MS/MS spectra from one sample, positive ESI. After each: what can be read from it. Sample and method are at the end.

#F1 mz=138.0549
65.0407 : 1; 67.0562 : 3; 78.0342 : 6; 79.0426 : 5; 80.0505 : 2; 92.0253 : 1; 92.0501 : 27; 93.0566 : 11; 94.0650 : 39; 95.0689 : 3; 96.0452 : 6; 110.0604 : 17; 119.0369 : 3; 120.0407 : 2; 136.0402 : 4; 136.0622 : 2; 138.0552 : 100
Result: Composition C7H8NO2+; not identified further. Likely class: Pyridines and derivatives. Retention 17 s.
Peak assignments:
- 138.0552: precursor
- 110.0604: C6H8NO+
- 96.0452: C5H6NO+
- 94.0650: C6H8N+
- 93.0566: C6H7N+•
- 92.0501: C6H6N+
- 80.0505: C5H6N+
- 79.0426: C5H5N+•
- 78.0342: C5H4N+

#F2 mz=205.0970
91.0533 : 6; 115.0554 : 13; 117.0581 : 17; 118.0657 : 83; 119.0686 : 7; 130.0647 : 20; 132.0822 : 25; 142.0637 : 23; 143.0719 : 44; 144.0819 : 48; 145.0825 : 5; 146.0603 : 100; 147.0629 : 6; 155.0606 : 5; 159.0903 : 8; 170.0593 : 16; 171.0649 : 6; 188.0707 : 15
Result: C11H12N2O2, seen as [M+H]+. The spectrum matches Tryptophan, NC(Cc1c[nH]c2ccccc12)C(=O)O (MSI level 2). Compound class: Indoles and derivatives. Retention 51 s.
Peak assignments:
- 188.0707: C11H10NO2+
- 146.0603: C9H8NO+
- 144.0819: C10H10N+
- 130.0647: C9H8N+ indolylmethyl (quinolinium)
- 118.0657: C8H8N+
- 117.0581: C8H7N+•
- 115.0554: C9H7+

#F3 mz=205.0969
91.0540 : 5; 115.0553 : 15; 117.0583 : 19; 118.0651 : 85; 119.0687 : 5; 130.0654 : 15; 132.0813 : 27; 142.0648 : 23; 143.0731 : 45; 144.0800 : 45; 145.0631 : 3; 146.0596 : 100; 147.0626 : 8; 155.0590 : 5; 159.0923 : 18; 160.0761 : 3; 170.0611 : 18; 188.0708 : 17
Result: Neutral formula C11H12N2O2 ([M+H]+); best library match Tryptophan, SMILES NC(Cc1c[nH]c2ccccc12)C(=O)O. Class: Indoles and derivatives. Retention 52 s.
Peak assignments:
- 188.0708: C11H10NO2+
- 170.0611: C11H8NO+
- 159.0923: C10H11N2+ tryptophan immonium
- 146.0596: C9H8NO+
- 143.0731: C10H9N+•
- 142.0648: C10H8N+
- 132.0813: C9H10N+
- 130.0654: C9H8N+ indolylmethyl (quinolinium)
- 118.0651: C8H8N+
- 117.0583: C8H7N+•
- 115.0553: C9H7+
- 91.0540: C7H7+

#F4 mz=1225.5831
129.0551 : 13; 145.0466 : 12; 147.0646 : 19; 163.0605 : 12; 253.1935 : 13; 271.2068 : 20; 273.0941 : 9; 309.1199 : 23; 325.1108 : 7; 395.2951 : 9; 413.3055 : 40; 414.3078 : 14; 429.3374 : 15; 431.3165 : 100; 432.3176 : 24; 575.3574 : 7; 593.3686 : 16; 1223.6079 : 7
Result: [M+H]+ of C57H92O28; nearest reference C1=C2CC(OC3OC(CO)C(OC4OC(C)C(O)C(O)C4O)C(O)C3OC3OC(CO)C(O)C(OC4OC(CO)C(O)C(O)C4O)C3O)CCC2(C)C2CCC3(C)C(CC4OC5(CCC(C)(COC6OC(CO)C(O)C(O)C6O)O5)C(C)C43)C2C1, or a close isomer. Class: Lipids and lipid-like molecules > Steroids and steroid derivatives. Retention 284 s.
Peak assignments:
- 431.3165: C27H43O4+
- 413.3055: C27H41O3+
- 395.2951: C27H39O2+
- 309.1199: C12H21O9+
- 271.2068: C19H27O+
- 163.0605: C6H11O5+
- 147.0646: C6H11O4+
- 129.0551: C6H9O3+

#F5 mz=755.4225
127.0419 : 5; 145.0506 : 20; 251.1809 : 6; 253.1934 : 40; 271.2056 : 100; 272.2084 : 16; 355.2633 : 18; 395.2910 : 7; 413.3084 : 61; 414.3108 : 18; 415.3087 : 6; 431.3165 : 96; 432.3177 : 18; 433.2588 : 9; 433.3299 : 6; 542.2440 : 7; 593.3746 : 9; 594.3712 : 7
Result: C39H63O14+; most likely C39H62O14 as [M+H]+. No structure assigned. Likely class: Steroids and steroid derivatives. Retention 290 s.
Peak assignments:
- 433.3299: C27H45O4+
- 433.2588: C25H37O6+
- 431.3165: C27H43O4+
- 415.3087: C23H43O6+
- 413.3084: C27H41O3+
- 355.2633: C24H35O2+
- 271.2056: C19H27O+
- 251.1809: C19H23+
- 145.0506: C6H9O4+

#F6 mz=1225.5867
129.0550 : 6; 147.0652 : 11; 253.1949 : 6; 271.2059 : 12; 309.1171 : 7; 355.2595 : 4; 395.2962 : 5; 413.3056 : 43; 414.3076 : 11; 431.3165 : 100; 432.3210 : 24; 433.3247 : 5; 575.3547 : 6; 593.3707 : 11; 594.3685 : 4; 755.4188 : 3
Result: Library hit: CC1OC(OC2C(CO)OC(OC3CCC4(C)C(=CCC5C4CCC4(C)C5CC5OC6(CCC(C)(COC7OC(CO)C(O)C(O)C7O)O6)C(C)C54)C3)C(OC3OC(CO)C(O)C(OC4OC(CO)C(O)C(O)C4O)C3O)C2O)C(O)C(O)C1O; C57H92O28; [M+H]+. Regioisomers cannot be ruled out by MS2. Class: Lipids and lipid-like molecules / Steroids and steroid derivatives. Retention 295 s.
Peak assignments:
- 431.3165: C27H43O4+
- 413.3056: C27H41O3+
- 395.2962: C27H39O2+
- 309.1171: C12H21O9+
- 271.2059: C19H27O+
- 253.1949: C19H25+
- 147.0652: C6H11O4+
- 129.0550: C6H9O3+

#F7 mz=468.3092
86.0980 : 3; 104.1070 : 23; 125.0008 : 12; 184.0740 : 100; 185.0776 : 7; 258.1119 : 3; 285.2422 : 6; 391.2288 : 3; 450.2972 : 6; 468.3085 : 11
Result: Lipid: LPC 14:0 (C22H46NO7P, [M+H]+). The spectrum gives chain length, not branching or attachment site. Retention 388 s.
Peak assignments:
- 468.3085: precursor
- 450.2972: C22H45NO6P+
- 285.2422: C17H33O3+
- 184.0740: C5H15NO4P+
- 125.0008: C2H6O4P+
- 104.1070: C5H14NO+

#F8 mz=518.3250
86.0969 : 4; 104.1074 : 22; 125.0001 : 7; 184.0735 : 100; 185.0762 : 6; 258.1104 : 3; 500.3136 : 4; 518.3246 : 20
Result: Fragments are those of a lysophosphatidylcholine. Mass fits LPC 18:3, C26H48NO7P, as [M+H]+. Double-bond position and branching are not determined. Retention 391 s.
Peak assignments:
- 518.3246: precursor
- 184.0735: C5H15NO4P+
- 125.0001: C2H6O4P+
- 104.1074: C5H14NO+
- 86.0969: C5H12N+

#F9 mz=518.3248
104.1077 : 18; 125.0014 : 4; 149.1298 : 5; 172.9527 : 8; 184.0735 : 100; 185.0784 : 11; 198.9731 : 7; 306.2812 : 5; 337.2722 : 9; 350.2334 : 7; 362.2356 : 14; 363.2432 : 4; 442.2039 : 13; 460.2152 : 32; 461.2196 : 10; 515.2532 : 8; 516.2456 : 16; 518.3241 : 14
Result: lysophosphatidylcholine; LPC 18:3; C26H48NO7P; [M+H]+. Double-bond position and branching are not determined. Retention 395 s.
Peak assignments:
- 518.3241: precursor
- 350.2334: C20H32NO4+
- 306.2812: C20H36NO+
- 184.0735: C5H15NO4P+
- 104.1077: C5H14NO+

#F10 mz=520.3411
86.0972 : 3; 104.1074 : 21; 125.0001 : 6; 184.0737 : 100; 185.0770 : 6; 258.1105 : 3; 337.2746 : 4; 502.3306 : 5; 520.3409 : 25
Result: Fragments are those of a lysophosphatidylcholine. Mass fits LPC 18:2, C26H50NO7P, as [M+H]+. The chain is known only by its carbons and double bonds. Retention 409 s.
Peak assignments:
- 520.3409: precursor
- 502.3306: C26H49NO6P+
- 184.0737: C5H15NO4P+
- 125.0001: C2H6O4P+
- 104.1074: C5H14NO+

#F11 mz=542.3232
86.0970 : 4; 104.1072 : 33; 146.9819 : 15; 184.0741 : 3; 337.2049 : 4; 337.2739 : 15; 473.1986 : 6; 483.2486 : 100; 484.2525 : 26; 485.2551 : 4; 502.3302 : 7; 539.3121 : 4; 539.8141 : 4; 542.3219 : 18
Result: C26H50NNaO7P+; most likely C26H50NO7P as [M+Na]+. No structure assigned. Likely class: Glycerophospholipids. Retention 410 s.
Peak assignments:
- 483.2486: C23H41NaO7P+
- 146.9819: C2H5NaO4P+
- 104.1072: C5H14NO+
- 86.0970: C5H12N+

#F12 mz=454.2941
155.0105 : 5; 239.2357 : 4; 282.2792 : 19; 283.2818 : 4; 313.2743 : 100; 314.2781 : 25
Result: [M+H]+ of LPE 16:0, C21H44NO7P (rule-based lipid annotation). Retention 420 s.
Peak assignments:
- 313.2743: C19H37O3+
- 282.2792: C18H36NO+
- 155.0105: C3H8O5P+

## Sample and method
Source given for the study: food metagenome
Acquired on: maXis
Extract: ethanol-water
Material: food
Method: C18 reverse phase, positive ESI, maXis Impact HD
Data set: GFOP - Food - Plate1-26;28
Accession: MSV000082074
